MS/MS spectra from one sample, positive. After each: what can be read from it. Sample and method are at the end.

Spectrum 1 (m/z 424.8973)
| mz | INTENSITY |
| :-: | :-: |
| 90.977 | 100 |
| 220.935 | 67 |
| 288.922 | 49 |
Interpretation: No confident match or formula. Elutes at 0.8 min.

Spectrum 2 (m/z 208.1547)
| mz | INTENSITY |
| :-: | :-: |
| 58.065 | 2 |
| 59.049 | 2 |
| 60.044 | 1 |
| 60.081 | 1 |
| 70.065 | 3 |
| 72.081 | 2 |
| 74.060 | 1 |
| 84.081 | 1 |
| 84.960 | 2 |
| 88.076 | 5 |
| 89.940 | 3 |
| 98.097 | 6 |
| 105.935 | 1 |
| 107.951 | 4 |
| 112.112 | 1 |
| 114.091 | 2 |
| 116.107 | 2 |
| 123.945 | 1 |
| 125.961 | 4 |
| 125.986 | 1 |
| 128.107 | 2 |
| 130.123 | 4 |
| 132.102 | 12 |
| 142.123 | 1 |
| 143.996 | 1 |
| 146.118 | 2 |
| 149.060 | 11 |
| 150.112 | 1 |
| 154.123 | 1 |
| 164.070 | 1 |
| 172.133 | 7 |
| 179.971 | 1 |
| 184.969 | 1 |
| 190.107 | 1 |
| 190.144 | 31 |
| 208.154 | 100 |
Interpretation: Assigned ions: 190.144 C9H20NO3+, 172.133 C9H18NO2+, 132.102 C6H14NO2+, 98.097 C6H12N+. C9H22NO4+; most likely C9H21NO4 as [M+H]+. No structure assigned. Elutes at 0.9 min.
Ranked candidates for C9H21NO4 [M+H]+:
- 3-[bis(2-hydroxypropyl)amino]propane-1,2-diol, CC(O)CN(CC(C)O)CC(O)CO (in silico) 16%
- not listed 84%

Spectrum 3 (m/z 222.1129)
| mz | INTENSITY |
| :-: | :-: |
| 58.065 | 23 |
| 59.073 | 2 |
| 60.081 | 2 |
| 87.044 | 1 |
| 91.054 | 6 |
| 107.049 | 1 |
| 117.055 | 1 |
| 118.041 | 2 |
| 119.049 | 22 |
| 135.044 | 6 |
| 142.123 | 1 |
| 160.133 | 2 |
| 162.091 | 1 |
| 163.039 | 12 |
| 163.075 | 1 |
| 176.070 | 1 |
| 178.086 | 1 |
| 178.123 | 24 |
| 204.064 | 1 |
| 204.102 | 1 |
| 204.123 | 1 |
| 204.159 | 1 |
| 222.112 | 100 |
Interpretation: Composition C12H16NO3+; not identified further. Elutes at 1.1 min.
Ranked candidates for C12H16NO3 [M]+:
- C[N+](C)(C)CC(=O)c1ccc(C(=O)O)cc1 (in silico) 9%
- C[N+](C)(C)C(C(=O)O)C(=O)c1ccccc1 (in silico) 7%
- not listed 84%

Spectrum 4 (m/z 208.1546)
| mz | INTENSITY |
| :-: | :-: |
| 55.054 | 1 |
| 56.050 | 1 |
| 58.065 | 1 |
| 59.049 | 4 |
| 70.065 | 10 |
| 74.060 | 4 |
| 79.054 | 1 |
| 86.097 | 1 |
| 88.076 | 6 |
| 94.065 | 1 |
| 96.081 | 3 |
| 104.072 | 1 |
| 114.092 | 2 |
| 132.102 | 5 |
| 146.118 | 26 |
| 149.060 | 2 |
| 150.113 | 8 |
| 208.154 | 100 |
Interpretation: Peaks explained: 150.113 C6H16NO3+, 146.118 C7H16NO2+, 132.102 C6H14NO2+, 88.076 C4H10NO+, 70.065 C4H8N+, 59.049 C3H7O+. Composition C9H22NO4+; not identified further. Elutes at 1.6 min.

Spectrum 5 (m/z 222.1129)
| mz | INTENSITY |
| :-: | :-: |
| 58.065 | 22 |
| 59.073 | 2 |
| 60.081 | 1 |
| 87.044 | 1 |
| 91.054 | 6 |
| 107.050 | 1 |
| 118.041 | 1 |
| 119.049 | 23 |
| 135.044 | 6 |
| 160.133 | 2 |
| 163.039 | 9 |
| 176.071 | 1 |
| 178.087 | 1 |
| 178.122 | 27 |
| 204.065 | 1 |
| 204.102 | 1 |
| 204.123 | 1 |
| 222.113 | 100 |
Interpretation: Fragments: 178.122 C11H16NO+, 163.039 C9H7O3+, 119.049 C8H7O+, 58.065 C3H8N+. Composition C12H16NO3+; not identified further. Elutes at 1.6 min.
Ranked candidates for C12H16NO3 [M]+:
- C[N+](C)(C)CC(=O)c1ccc(C(=O)O)cc1 (in silico) 9%
- C[N+](C)(C)C(C(=O)O)C(=O)c1ccccc1 (in silico) 7%
- not listed 84%

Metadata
Organism listed for the study: Cyanobacteria
Instrument: Q Exactive
Study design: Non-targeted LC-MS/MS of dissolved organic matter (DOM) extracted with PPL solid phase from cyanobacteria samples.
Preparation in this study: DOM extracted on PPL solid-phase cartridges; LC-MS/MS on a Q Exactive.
Material: dissolved organic matter PPL extract
Extract: PPL solid phase extraction
Title: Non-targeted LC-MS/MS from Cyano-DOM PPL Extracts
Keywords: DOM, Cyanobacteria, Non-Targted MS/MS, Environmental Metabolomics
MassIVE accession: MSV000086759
